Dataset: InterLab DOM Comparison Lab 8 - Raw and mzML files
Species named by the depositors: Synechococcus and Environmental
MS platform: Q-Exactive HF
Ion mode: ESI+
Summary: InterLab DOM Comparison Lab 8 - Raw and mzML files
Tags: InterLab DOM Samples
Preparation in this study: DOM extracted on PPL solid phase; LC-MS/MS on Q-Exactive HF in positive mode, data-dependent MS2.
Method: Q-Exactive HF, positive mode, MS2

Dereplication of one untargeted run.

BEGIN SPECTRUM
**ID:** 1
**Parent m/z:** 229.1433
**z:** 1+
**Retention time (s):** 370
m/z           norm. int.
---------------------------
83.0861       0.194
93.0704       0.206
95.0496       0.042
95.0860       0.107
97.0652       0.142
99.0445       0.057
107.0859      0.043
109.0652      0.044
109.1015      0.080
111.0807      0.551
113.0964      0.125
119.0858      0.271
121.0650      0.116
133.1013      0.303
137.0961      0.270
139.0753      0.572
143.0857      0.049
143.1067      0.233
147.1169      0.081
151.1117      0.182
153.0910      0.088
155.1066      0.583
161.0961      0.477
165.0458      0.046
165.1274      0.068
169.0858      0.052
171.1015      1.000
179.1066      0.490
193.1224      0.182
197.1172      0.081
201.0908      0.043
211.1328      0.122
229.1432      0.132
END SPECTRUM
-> Composition C12H21O4+; not identified further.

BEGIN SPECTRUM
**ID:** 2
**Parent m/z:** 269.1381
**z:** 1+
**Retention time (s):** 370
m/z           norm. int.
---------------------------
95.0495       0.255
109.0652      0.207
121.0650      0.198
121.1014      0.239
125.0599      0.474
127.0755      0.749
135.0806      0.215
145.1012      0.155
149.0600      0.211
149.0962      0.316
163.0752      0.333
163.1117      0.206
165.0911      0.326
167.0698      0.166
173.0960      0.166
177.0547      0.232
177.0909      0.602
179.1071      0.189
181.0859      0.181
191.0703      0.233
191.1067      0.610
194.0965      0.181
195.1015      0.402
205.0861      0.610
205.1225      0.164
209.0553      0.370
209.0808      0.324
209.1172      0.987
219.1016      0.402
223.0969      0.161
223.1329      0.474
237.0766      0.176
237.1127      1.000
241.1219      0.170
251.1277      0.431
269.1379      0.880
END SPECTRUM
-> Composition C14H21O5+; not identified further.

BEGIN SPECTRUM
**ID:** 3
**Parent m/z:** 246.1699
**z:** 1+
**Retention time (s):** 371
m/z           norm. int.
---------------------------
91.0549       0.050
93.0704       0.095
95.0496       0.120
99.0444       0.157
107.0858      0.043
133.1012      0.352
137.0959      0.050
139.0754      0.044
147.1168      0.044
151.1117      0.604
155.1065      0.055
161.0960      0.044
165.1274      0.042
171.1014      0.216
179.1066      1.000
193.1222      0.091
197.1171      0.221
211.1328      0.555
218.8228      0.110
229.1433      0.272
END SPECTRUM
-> Composition C12H24NO4+; not identified further.

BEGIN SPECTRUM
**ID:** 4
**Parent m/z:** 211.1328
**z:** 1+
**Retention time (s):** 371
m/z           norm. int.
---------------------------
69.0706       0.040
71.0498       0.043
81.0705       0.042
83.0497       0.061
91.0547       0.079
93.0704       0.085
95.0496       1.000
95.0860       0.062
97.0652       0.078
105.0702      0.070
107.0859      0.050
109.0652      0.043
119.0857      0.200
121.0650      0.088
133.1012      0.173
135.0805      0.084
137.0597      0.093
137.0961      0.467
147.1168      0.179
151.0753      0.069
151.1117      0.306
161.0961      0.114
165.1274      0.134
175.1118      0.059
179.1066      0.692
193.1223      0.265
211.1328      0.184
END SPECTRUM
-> Main product ions: 193.1223 C12H17O2+, 179.1066 C11H15O2+, 151.1117 C10H15O+, 137.0961 C9H13O+, 119.0857 C9H11+, 95.0496 C6H7O+. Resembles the [M+H]+ spectrum of Methyl jasmonate (CCC=CCC1C(=O)CCC1CC(=O)OC, m/z 225.1485); the precursor differs by -CH2. Likely C12H18O3, observed as [M+H]+. Suggests one CH2 fewer (demethylated form or lower homolog). The scaffold is a hypothesis. Possibly an in-source product of 3.

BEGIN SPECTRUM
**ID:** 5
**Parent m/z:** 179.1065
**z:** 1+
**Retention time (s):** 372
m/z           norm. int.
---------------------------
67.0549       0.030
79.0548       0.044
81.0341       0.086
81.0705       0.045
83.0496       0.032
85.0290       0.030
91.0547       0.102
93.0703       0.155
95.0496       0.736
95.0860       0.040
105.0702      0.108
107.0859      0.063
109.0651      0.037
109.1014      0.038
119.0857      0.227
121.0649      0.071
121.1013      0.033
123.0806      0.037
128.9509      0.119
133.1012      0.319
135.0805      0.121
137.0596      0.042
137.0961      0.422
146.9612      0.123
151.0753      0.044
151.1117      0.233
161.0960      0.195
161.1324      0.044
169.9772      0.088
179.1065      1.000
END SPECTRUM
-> Composition C11H15O2+; not identified further.

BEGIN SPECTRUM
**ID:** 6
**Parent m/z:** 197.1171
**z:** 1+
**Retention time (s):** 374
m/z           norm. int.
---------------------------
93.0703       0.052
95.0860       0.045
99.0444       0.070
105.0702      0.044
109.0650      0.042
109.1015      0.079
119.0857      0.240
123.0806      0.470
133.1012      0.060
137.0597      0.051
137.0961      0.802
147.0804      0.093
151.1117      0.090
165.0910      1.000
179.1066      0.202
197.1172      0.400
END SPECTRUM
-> Main product ions: 165.0910 C10H13O2+, 137.0961 C9H13O+, 123.0806 C8H11O+, 119.0857 C9H11+. Composition C11H17O3+; not identified further.

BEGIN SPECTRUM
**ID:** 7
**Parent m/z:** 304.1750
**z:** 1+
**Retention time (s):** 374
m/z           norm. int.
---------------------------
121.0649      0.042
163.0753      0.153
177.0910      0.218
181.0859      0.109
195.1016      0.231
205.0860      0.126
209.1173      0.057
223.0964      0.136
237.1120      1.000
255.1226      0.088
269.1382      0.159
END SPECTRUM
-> Composition C14H26NO6+; not identified further.

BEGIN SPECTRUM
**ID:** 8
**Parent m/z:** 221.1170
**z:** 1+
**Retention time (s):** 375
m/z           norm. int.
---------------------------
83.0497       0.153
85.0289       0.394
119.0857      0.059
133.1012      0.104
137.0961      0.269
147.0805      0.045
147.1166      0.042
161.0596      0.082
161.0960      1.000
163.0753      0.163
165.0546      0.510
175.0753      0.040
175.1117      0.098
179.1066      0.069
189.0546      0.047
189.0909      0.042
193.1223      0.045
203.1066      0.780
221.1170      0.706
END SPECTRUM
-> Composition C13H17O3+; not identified further.

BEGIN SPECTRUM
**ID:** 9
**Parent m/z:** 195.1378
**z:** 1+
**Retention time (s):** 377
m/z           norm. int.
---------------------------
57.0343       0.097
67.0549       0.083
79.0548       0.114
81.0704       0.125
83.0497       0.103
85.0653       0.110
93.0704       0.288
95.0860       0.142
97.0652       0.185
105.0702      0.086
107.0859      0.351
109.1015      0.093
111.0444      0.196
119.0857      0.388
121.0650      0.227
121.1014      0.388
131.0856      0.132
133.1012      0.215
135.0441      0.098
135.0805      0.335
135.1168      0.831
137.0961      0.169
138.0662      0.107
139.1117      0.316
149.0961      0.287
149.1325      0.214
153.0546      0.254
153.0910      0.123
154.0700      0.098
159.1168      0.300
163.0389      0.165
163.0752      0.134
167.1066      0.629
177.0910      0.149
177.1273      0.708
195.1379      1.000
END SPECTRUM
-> Composition C12H19O2+; not identified further.

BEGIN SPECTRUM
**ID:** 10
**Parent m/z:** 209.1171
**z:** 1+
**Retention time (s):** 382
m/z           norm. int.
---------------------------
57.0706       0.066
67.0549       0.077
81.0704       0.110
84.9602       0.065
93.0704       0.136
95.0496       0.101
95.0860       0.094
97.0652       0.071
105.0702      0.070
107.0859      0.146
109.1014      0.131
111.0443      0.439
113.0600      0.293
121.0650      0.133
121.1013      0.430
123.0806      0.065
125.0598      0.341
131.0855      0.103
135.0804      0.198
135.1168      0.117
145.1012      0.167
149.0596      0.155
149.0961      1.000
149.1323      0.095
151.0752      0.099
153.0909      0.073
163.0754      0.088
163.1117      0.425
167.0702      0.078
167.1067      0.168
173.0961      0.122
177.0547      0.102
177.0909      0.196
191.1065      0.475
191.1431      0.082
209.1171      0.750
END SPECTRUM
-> Peaks explained: 191.1065 C12H15O2+, 163.1117 C11H15O+, 149.0961 C10H13O+, 125.0598 C7H9O2+, 121.1013 C9H13+, 111.0443 C6H7O2+. Composition C12H17O3+; not identified further.

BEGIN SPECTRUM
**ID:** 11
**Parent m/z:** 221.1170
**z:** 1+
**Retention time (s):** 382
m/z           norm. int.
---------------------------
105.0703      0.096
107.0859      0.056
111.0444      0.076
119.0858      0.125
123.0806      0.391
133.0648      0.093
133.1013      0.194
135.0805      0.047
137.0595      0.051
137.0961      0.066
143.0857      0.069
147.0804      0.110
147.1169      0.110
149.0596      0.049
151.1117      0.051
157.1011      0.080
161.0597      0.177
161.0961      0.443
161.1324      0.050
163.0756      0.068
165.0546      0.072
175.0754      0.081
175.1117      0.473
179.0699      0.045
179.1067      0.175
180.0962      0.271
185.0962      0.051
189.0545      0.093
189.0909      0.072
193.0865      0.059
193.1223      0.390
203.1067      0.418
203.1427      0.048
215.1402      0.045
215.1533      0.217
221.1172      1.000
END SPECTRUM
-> Composition C13H17O3+; not identified further.

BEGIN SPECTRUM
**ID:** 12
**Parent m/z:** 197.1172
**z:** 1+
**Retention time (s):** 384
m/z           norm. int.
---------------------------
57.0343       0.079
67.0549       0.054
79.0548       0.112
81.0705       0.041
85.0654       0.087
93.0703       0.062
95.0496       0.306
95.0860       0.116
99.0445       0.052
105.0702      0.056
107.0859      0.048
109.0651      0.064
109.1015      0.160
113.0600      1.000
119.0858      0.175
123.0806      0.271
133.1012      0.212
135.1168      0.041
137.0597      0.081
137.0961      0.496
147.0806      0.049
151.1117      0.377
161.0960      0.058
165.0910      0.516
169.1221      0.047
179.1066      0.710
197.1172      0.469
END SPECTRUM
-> Assigned ions: 179.1066 C11H15O2+, 165.0910 C10H13O2+, 151.1117 C10H15O+, 137.0961 C9H13O+, 113.0600 C6H9O2+, 95.0496 C6H7O+. Composition C11H17O3+; not identified further.

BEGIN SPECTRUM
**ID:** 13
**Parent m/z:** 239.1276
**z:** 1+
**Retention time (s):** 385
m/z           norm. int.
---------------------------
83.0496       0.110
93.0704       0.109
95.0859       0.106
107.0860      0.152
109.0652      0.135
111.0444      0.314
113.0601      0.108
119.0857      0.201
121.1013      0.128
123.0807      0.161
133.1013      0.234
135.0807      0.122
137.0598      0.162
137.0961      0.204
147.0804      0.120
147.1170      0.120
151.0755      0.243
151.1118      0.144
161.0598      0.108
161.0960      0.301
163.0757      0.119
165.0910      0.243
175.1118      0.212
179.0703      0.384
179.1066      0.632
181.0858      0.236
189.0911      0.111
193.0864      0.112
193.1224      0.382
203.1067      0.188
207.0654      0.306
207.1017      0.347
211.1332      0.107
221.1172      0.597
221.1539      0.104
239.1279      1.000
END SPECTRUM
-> Fragment formulas: 221.1172 C13H17O3+, 179.1066 C11H15O2+. Composition C13H19O4+; not identified further.

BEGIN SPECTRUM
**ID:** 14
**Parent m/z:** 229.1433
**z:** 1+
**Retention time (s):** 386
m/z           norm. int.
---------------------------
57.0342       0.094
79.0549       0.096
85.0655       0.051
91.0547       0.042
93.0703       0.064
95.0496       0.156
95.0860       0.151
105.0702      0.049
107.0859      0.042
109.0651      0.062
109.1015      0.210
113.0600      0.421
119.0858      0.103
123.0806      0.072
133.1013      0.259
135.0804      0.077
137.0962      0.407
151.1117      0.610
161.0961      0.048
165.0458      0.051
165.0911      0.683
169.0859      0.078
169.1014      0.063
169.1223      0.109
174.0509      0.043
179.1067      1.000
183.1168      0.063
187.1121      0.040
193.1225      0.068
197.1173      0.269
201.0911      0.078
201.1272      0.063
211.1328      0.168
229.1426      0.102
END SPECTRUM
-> C12H21O4+; most likely C12H20O4 as [M+H]+. No structure assigned.

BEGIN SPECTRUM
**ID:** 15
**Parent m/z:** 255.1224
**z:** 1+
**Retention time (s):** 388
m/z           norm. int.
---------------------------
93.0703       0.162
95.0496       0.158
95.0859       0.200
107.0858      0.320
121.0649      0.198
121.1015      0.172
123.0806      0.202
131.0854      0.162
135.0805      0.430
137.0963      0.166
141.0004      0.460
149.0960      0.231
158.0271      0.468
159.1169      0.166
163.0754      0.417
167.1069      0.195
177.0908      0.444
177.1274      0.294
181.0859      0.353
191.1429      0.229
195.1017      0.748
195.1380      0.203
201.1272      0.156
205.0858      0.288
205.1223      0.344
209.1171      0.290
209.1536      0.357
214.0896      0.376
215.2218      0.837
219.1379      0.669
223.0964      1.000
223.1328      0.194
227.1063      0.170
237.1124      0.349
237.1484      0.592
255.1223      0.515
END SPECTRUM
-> Composition C13H19O5+; not identified further.

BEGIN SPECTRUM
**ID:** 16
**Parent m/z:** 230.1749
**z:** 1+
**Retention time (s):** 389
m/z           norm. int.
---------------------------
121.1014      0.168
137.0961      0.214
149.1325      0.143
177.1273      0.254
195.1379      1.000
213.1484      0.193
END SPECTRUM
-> C12H24NO3+; most likely C12H20O3 as [M+NH4]+. No structure assigned. Class: Lactones.

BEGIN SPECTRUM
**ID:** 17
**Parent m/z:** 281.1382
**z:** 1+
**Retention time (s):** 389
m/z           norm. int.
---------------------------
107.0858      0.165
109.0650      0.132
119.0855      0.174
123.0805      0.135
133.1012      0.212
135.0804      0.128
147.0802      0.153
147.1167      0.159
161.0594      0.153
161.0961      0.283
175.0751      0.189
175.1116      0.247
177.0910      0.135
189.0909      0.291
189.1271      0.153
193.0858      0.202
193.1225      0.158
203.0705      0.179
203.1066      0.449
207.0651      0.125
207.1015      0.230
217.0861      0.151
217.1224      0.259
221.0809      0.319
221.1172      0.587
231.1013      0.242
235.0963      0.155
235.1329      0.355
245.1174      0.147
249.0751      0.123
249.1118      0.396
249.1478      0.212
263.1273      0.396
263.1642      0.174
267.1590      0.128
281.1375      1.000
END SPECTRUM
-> Fragments: 249.1118 C14H17O4+, 221.1172 C13H17O3+, 203.1066 C13H15O2+. Composition C15H21O5+; not identified further.

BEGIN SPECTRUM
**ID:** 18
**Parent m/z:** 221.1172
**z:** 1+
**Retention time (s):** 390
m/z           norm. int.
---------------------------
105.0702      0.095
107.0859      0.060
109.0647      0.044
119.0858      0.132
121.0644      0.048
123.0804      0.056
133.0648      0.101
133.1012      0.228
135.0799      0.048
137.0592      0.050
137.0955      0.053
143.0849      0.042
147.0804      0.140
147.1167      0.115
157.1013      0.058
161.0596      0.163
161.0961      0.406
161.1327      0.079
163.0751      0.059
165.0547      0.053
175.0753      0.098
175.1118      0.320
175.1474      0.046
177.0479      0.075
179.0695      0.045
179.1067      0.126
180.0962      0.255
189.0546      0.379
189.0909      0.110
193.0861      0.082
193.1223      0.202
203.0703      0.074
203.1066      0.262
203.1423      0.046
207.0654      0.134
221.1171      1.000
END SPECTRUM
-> Composition C13H17O3+; not identified further.
